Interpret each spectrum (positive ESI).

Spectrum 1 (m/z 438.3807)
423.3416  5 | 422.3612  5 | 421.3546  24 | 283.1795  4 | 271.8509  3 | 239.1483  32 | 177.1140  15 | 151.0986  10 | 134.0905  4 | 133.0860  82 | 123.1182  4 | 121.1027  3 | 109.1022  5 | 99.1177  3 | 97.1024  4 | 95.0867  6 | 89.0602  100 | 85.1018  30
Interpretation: Ion C23H52NO6+, likely [M+NH4]+ of C23H48O6; structure open. Confidence 0.97. RT = 6.2 min.
Assigned peaks: m/z 421.3546 C23H49O6+ | m/z 239.1483 C10H23O6+ | m/z 151.0986 C9H13NO+• | m/z 109.1022 C8H13+ | m/z 85.1018 C6H13+
Chance of each structure for C23H48O6 [M+NH4]+: 2-[2-[2-[2-(2-tridecoxyethoxy)ethoxy]ethoxy]ethoxy]ethanol, CCCCCCCCCCCCCOCCOCCOCCOCCOCCO, p=0.30 | none of these, p=0.70

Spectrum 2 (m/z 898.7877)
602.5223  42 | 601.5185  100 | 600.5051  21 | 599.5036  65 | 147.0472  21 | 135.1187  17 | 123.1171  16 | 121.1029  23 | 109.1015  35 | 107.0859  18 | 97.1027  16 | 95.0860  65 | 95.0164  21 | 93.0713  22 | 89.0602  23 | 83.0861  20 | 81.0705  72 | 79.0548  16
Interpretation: triacylglycerol; TG 54:5; C57H100O6; [M+NH4]+. RT = 6.2 min.
Assigned peaks: m/z 601.5185 C39H69O4+ | m/z 599.5036 C39H67O4+ | m/z 123.1171 C9H15+ | m/z 109.1015 C8H13+ | m/z 107.0859 C8H11+ | m/z 95.0860 C7H11+ | m/z 83.0861 C6H11+ | m/z 81.0705 C6H9+ | m/z 79.0548 C6H7+

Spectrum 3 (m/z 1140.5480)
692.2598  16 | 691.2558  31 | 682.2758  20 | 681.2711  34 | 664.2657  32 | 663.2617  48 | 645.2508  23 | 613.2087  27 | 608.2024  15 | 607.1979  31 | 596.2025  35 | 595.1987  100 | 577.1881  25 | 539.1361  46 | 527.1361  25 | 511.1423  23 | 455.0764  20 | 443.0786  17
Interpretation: Unknown. RT = 6.3 min

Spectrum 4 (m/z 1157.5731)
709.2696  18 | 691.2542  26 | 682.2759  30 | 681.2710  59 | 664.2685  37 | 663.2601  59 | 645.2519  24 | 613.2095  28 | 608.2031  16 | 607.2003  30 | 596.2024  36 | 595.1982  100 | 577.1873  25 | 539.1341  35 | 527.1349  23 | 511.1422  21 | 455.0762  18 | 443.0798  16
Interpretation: No annotation. RT = 6.3 min

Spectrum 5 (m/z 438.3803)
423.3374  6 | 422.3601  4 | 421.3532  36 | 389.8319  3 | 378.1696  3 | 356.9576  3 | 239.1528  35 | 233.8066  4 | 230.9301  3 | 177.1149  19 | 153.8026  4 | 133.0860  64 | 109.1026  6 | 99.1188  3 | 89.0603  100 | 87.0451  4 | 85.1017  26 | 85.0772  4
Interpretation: Ion C23H52NO6+, likely [M+NH4]+ of C23H48O6; structure open. Class: Organooxygen compounds. Confidence 0.97. RT = 6.3 min.
Assigned peaks: m/z 421.3532 C23H49O6+ | m/z 85.1017 C6H13+
Chance of each structure for C23H48O6 [M+NH4]+: 2-[2-[2-[2-(2-tridecoxyethoxy)ethoxy]ethoxy]ethoxy]ethanol, CCCCCCCCCCCCCOCCOCCOCCOCCOCCO, p=0.30 | none of these, p=0.70

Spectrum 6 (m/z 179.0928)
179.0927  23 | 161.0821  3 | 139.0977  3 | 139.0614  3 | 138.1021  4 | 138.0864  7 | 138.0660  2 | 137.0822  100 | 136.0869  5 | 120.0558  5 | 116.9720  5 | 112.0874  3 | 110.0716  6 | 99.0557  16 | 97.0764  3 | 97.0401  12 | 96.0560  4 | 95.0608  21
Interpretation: The ion is C8H11N4O+. Confidence 0.96. RT = 6.3 min.
Assigned peaks: m/z 179.0927 C8H11N4O+ (precursor) | m/z 137.0822 C6H9N4+ | m/z 136.0869 C7H10N3+ | m/z 120.0558 C6H6N3+ | m/z 110.0716 C5H8N3+ | m/z 99.0557 C4H7N2O+ | m/z 97.0401 C4H5N2O+ | m/z 95.0608 C5H7N2+

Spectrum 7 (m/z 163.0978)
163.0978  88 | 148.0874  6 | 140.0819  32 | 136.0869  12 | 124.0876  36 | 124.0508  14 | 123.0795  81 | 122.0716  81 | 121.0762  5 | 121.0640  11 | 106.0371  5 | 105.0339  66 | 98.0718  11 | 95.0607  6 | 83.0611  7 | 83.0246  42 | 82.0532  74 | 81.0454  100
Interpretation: The ion is C8H11N4+. Confidence 1.00. RT = 6.4 min.
Assigned peaks: m/z 163.0978 C8H11N4+ (precursor) | m/z 136.0869 C7H10N3+ | m/z 124.0876 C6H10N3+ | m/z 122.0716 C6H8N3+ | m/z 121.0762 C7H9N2+ | m/z 121.0640 C6H7N3+• | m/z 98.0718 C4H8N3+ | m/z 95.0607 C5H7N2+ | m/z 83.0611 C4H7N2+ | m/z 81.0454 C4H5N2+

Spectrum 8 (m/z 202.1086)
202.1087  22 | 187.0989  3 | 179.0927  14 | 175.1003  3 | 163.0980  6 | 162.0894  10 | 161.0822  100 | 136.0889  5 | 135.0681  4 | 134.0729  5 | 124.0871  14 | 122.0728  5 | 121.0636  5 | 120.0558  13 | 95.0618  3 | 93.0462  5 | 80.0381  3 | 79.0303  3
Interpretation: The ion is C10H12N5+. Confidence 0.99. RT = 6.4 min.
Assigned peaks: m/z 202.1087 C10H12N5+ (precursor) | m/z 163.0980 C8H11N4+ | m/z 162.0894 C8H10N4+• | m/z 161.0822 C8H9N4+ | m/z 124.0871 C6H10N3+ | m/z 120.0558 C6H6N3+

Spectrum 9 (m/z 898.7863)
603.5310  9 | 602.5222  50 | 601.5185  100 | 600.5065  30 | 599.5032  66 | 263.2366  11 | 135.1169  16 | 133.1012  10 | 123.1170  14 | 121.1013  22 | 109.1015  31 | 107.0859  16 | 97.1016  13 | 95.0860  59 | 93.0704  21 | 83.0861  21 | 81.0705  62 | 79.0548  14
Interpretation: [M+NH4]+ of TG 54:5, C57H100O6 (rule-based lipid annotation). RT = 6.4 min.
Assigned peaks: m/z 601.5185 C39H69O4+ | m/z 599.5032 C39H67O4+ | m/z 263.2366 C18H31O+ | m/z 135.1169 C10H15+ | m/z 123.1170 C9H15+ | m/z 109.1015 C8H13+ | m/z 107.0859 C8H11+ | m/z 97.1016 C7H13+ | m/z 95.0860 C7H11+ | m/z 93.0704 C7H9+ | m/z 83.0861 C6H11+ | m/z 81.0705 C6H9+ | m/z 79.0548 C6H7+

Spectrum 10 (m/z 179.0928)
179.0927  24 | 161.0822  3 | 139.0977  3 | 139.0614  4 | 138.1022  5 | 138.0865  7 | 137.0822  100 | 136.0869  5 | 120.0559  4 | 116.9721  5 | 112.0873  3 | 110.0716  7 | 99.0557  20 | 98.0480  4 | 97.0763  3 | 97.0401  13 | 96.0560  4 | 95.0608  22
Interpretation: The ion is C8H11N4O+. Confidence 0.96. RT = 6.4 min.
Assigned peaks: m/z 179.0927 C8H11N4O+ (precursor) | m/z 137.0822 C6H9N4+ | m/z 136.0869 C7H10N3+ | m/z 120.0559 C6H6N3+ | m/z 110.0716 C5H8N3+ | m/z 99.0557 C4H7N2O+ | m/z 97.0401 C4H5N2O+ | m/z 95.0608 C5H7N2+

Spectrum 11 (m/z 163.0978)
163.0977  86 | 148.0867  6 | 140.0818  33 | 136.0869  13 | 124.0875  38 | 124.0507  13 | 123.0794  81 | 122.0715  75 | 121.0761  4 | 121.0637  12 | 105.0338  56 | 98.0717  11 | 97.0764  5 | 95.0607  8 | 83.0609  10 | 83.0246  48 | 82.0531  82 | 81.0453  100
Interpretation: The ion is C8H11N4+. Confidence 1.00. RT = 6.5 min.
Assigned peaks: m/z 163.0977 C8H11N4+ (precursor) | m/z 136.0869 C7H10N3+ | m/z 124.0875 C6H10N3+ | m/z 122.0715 C6H8N3+ | m/z 121.0761 C7H9N2+ | m/z 121.0637 C6H7N3+• | m/z 98.0717 C4H8N3+ | m/z 97.0764 C5H9N2+ | m/z 95.0607 C5H7N2+ | m/z 83.0609 C4H7N2+ | m/z 81.0453 C4H5N2+

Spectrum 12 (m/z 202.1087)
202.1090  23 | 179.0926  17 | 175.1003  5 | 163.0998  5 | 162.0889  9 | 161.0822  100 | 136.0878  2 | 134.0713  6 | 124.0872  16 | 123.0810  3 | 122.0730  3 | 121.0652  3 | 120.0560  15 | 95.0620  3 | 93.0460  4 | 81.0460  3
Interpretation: The ion is C10H12N5+. Another ion of the same compound would help confirm this. Confidence 0.95. RT = 6.5 min.
Assigned peaks: m/z 202.1090 C10H12N5+ (precursor) | m/z 161.0822 C8H9N4+ | m/z 134.0713 C7H8N3+ | m/z 124.0872 C6H10N3+ | m/z 120.0560 C6H6N3+

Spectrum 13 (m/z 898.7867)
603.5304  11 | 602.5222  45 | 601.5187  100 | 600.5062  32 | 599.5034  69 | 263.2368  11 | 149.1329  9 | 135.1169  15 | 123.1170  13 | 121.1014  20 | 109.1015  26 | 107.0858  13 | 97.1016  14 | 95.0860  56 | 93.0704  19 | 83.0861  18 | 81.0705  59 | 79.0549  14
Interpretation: [M+NH4]+ of TG 54:5, C57H100O6 (rule-based lipid annotation). Sum composition; the individual chains are not resolved. RT = 6.5 min.
Assigned peaks: m/z 601.5187 C39H69O4+ | m/z 599.5034 C39H67O4+ | m/z 263.2368 C18H31O+ | m/z 149.1329 C11H17+ | m/z 135.1169 C10H15+ | m/z 123.1170 C9H15+ | m/z 109.1015 C8H13+ | m/z 107.0858 C8H11+ | m/z 97.1016 C7H13+ | m/z 95.0860 C7H11+ | m/z 93.0704 C7H9+ | m/z 83.0861 C6H11+ | m/z 81.0705 C6H9+ | m/z 79.0549 C6H7+

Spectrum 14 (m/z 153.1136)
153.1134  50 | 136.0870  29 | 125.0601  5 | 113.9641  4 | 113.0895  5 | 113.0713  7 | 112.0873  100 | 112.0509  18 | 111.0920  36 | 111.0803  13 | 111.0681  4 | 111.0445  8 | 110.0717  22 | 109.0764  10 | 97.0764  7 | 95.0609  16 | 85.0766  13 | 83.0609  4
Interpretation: The ion is C7H13N4+. Confidence 1.00. RT = 6.5 min.
Assigned peaks: m/z 153.1134 C7H13N4+ (precursor) | m/z 136.0870 C7H10N3+ | m/z 112.0873 C5H10N3+ | m/z 111.0920 C6H11N2+ | m/z 110.0717 C5H8N3+ | m/z 109.0764 C6H9N2+ | m/z 97.0764 C5H9N2+ | m/z 95.0609 C5H7N2+ | m/z 85.0766 C4H9N2+ | m/z 83.0609 C4H7N2+

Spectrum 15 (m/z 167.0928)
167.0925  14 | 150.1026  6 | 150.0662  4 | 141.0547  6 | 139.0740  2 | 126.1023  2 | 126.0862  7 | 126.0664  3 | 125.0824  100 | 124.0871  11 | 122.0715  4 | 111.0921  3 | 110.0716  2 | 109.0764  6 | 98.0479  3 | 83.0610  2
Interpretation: The ion is C7H11N4O+. Confidence 0.98. RT = 6.5 min.
Assigned peaks: m/z 167.0925 C7H11N4O+ (precursor) | m/z 150.0662 C7H8N3O+ | m/z 125.0824 C5H9N4+ | m/z 124.0871 C6H10N3+ | m/z 109.0764 C6H9N2+

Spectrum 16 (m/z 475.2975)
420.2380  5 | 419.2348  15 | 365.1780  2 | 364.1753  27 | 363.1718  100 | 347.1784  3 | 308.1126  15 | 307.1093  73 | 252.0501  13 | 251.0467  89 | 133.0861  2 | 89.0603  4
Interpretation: Ion C28H44O4P+, likely [M+H]+ of C28H43O4P; structure open. Class: Organic phosphoric acids and derivatives. Confidence 0.90. RT = 6.5 min.
Assigned peaks: m/z 419.2348 C24H36O4P+ | m/z 363.1718 C20H28O4P+ | m/z 307.1093 C16H20O4P+ | m/z 251.0467 C12H12O4P+
Chance of each structure for C28H43O4P [M+H]+: bis(2,4-ditert-butylphenyl) hydrogen phosphate, CC(C)(C)c1ccc(OP(=O)(O)Oc2ccc(C(C)(C)C)cc2C(C)(C)C)c(C(C)(C)C)c1, p=0.30 | bis(2,6-ditert-butylphenyl) hydrogen phosphate, CC(C)(C)c1cccc(C(C)(C)C)c1OP(=O)(O)Oc1c(C(C)(C)C)cccc1C(C)(C)C, p=0.07 | CC(C)(C)CC(C)(C)c1ccc(OP(=O)(O)Oc2ccc(C(C)(C)CC(C)(C)C)cc2)cc1, p=0.04 | bis(3,5-ditert-butylphenyl) hydrogen phosphate, CC(C)(C)c1cc(OP(=O)(O)Oc2cc(C(C)(C)C)cc(C(C)(C)C)c2)cc(C(C)(C)C)c1, p=0.03 | none of these, p=0.56

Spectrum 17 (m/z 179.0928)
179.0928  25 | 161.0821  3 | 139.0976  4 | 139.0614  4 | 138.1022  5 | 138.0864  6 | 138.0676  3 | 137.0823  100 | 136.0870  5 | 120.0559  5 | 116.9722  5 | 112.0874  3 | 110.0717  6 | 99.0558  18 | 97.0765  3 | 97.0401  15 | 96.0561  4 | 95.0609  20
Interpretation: The ion is C8H11N4O+. Confidence 0.96. RT = 6.5 min.
Assigned peaks: m/z 179.0928 C8H11N4O+ (precursor) | m/z 139.0614 C5H7N4O+ | m/z 137.0823 C6H9N4+ | m/z 136.0870 C7H10N3+ | m/z 120.0559 C6H6N3+ | m/z 110.0717 C5H8N3+ | m/z 99.0558 C4H7N2O+ | m/z 97.0401 C4H5N2O+ | m/z 95.0609 C5H7N2+

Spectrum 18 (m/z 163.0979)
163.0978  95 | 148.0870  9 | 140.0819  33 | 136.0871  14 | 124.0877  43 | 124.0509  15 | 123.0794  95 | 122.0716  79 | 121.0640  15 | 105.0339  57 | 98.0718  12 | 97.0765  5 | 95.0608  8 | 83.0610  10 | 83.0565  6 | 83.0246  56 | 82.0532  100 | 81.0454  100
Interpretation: The ion is C8H11N4+. Confidence 1.00. RT = 6.6 min.
Assigned peaks: m/z 163.0978 C8H11N4+ (precursor) | m/z 136.0871 C7H10N3+ | m/z 124.0877 C6H10N3+ | m/z 122.0716 C6H8N3+ | m/z 121.0640 C6H7N3+• | m/z 98.0718 C4H8N3+ | m/z 97.0765 C5H9N2+ | m/z 95.0608 C5H7N2+ | m/z 83.0610 C4H7N2+ | m/z 81.0454 C4H5N2+

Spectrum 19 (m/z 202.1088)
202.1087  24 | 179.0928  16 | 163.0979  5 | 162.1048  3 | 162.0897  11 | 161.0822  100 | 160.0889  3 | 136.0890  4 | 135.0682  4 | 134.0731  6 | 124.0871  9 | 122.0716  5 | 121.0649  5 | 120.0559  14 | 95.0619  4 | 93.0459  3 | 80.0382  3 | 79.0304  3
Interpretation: The ion is C10H12N5+. Another ion of the same compound would help confirm this. Confidence 0.92. RT = 6.6 min.
Assigned peaks: m/z 202.1087 C10H12N5+ (precursor) | m/z 163.0979 C8H11N4+ | m/z 162.0897 C8H10N4+• | m/z 161.0822 C8H9N4+ | m/z 124.0871 C6H10N3+ | m/z 122.0716 C6H8N3+ | m/z 120.0559 C6H6N3+

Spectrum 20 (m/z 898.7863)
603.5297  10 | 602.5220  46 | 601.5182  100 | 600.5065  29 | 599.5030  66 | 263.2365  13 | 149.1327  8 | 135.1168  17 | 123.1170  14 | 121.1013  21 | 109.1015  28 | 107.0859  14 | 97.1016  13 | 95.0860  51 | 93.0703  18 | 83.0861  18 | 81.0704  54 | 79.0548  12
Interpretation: Lipid: TG 54:5 (C57H100O6, [M+NH4]+). RT = 6.6 min.
Assigned peaks: m/z 601.5182 C39H69O4+ | m/z 599.5030 C39H67O4+ | m/z 263.2365 C18H31O+ | m/z 149.1327 C11H17+ | m/z 135.1168 C10H15+ | m/z 123.1170 C9H15+ | m/z 109.1015 C8H13+ | m/z 107.0859 C8H11+ | m/z 97.1016 C7H13+ | m/z 95.0860 C7H11+ | m/z 93.0703 C7H9+ | m/z 83.0861 C6H11+ | m/z 81.0704 C6H9+ | m/z 79.0548 C6H7+

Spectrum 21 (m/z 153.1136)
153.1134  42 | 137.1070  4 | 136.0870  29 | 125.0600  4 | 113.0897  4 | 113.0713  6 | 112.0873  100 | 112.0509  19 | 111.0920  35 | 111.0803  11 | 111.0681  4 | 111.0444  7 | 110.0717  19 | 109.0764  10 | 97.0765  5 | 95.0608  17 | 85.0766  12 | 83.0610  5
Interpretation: The ion is C7H13N4+. Confidence 1.00. RT = 6.6 min.
Assigned peaks: m/z 153.1134 C7H13N4+ (precursor) | m/z 136.0870 C7H10N3+ | m/z 112.0873 C5H10N3+ | m/z 111.0920 C6H11N2+ | m/z 110.0717 C5H8N3+ | m/z 109.0764 C6H9N2+ | m/z 97.0765 C5H9N2+ | m/z 95.0608 C5H7N2+ | m/z 85.0766 C4H9N2+ | m/z 83.0610 C4H7N2+

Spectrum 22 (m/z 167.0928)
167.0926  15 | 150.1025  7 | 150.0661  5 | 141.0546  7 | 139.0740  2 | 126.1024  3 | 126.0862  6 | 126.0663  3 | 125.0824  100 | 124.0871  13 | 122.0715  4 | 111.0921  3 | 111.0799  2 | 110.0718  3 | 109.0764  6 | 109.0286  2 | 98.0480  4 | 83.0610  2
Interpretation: The ion is C7H11N4O+. Class: Organonitrogen compounds. Confidence 0.98. RT = 6.6 min.
Assigned peaks: m/z 167.0926 C7H11N4O+ (precursor) | m/z 150.0661 C7H8N3O+ | m/z 125.0824 C5H9N4+ | m/z 124.0871 C6H10N3+ | m/z 122.0715 C6H8N3+ | m/z 109.0764 C6H9N2+

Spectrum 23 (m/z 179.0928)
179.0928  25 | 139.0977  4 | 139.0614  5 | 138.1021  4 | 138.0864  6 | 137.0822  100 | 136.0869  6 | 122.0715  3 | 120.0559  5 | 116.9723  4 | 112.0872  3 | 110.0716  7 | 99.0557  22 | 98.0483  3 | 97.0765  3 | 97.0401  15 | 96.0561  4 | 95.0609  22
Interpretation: The ion is C8H11N4O+. Confidence 0.96. RT = 6.6 min.
Assigned peaks: m/z 179.0928 C8H11N4O+ (precursor) | m/z 139.0614 C5H7N4O+ | m/z 137.0822 C6H9N4+ | m/z 136.0869 C7H10N3+ | m/z 120.0559 C6H6N3+ | m/z 110.0716 C5H8N3+ | m/z 99.0557 C4H7N2O+ | m/z 97.0401 C4H5N2O+ | m/z 96.0561 C4H6N3+ | m/z 95.0609 C5H7N2+

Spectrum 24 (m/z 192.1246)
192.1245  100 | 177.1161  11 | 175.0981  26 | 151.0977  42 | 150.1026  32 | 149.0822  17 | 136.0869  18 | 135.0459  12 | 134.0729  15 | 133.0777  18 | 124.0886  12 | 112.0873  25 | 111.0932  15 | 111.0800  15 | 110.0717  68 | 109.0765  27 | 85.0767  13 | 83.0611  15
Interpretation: The ion is C9H14N5+. Confidence 0.96. RT = 6.6 min.
Assigned peaks: m/z 192.1245 C9H14N5+ (precursor) | m/z 175.0981 C9H11N4+ | m/z 151.0977 C7H11N4+ | m/z 150.1026 C8H12N3+ | m/z 149.0822 C7H9N4+ | m/z 136.0869 C7H10N3+ | m/z 112.0873 C5H10N3+ | m/z 110.0717 C5H8N3+ | m/z 109.0765 C6H9N2+ | m/z 85.0767 C4H9N2+ | m/z 83.0611 C4H7N2+

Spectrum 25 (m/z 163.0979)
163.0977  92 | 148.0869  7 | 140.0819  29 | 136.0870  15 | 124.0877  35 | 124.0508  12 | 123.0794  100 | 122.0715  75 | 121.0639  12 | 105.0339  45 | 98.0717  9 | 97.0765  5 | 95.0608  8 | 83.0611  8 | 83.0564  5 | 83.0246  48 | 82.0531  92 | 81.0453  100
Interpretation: The ion is C8H11N4+. Confidence 1.00. RT = 6.7 min.
Assigned peaks: m/z 163.0977 C8H11N4+ (precursor) | m/z 136.0870 C7H10N3+ | m/z 124.0877 C6H10N3+ | m/z 122.0715 C6H8N3+ | m/z 121.0639 C6H7N3+• | m/z 98.0717 C4H8N3+ | m/z 97.0765 C5H9N2+ | m/z 95.0608 C5H7N2+ | m/z 83.0611 C4H7N2+ | m/z 81.0453 C4H5N2+

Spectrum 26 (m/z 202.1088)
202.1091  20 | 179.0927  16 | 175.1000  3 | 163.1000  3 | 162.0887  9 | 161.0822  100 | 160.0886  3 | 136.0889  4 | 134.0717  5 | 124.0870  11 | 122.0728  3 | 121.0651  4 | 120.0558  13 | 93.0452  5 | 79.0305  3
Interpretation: The ion is C10H12N5+. Another ion of the same compound would help confirm this. Confidence 0.92. RT = 6.7 min.
Assigned peaks: m/z 202.1091 C10H12N5+ (precursor) | m/z 161.0822 C8H9N4+ | m/z 134.0717 C7H8N3+ | m/z 124.0870 C6H10N3+ | m/z 120.0558 C6H6N3+ | m/z 93.0452 C5H5N2+

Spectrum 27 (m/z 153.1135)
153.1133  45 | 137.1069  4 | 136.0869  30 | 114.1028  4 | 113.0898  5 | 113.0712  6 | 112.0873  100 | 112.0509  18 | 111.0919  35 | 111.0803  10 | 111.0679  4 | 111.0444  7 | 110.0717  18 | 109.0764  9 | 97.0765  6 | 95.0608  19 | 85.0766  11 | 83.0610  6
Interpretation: The ion is C7H13N4+. Confidence 1.00. RT = 6.7 min.
Assigned peaks: m/z 153.1133 C7H13N4+ (precursor) | m/z 136.0869 C7H10N3+ | m/z 112.0873 C5H10N3+ | m/z 111.0919 C6H11N2+ | m/z 110.0717 C5H8N3+ | m/z 109.0764 C6H9N2+ | m/z 97.0765 C5H9N2+ | m/z 95.0608 C5H7N2+ | m/z 85.0766 C4H9N2+ | m/z 83.0610 C4H7N2+

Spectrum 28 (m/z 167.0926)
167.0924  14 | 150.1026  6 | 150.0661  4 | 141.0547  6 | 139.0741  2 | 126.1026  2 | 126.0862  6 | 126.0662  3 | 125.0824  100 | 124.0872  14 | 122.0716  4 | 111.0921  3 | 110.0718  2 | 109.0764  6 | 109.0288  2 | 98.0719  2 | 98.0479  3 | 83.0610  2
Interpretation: The ion is C7H11N4O+. Confidence 0.98. RT = 6.7 min.
Assigned peaks: m/z 167.0924 C7H11N4O+ (precursor) | m/z 150.0661 C7H8N3O+ | m/z 125.0824 C5H9N4+ | m/z 124.0872 C6H10N3+ | m/z 122.0716 C6H8N3+ | m/z 109.0764 C6H9N2+

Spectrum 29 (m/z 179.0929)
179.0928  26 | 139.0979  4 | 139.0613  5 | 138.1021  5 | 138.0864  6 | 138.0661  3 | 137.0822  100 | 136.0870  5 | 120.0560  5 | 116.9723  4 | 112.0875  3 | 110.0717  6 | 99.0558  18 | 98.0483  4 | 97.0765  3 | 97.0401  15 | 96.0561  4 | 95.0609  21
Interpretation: The ion is C8H11N4O+. Confidence 0.96. RT = 6.7 min.
Assigned peaks: m/z 179.0928 C8H11N4O+ (precursor) | m/z 139.0613 C5H7N4O+ | m/z 137.0822 C6H9N4+ | m/z 136.0870 C7H10N3+ | m/z 120.0560 C6H6N3+ | m/z 110.0717 C5H8N3+ | m/z 99.0558 C4H7N2O+ | m/z 97.0401 C4H5N2O+ | m/z 96.0561 C4H6N3+ | m/z 95.0609 C5H7N2+

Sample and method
Listed for the study as a whole: Homo sapiens, environmental samples
Acquired on: Orbitrap (Q-Exactive)
Preparation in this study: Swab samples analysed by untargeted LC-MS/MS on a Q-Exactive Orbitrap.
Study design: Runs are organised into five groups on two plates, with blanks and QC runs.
Material: swab
Accession: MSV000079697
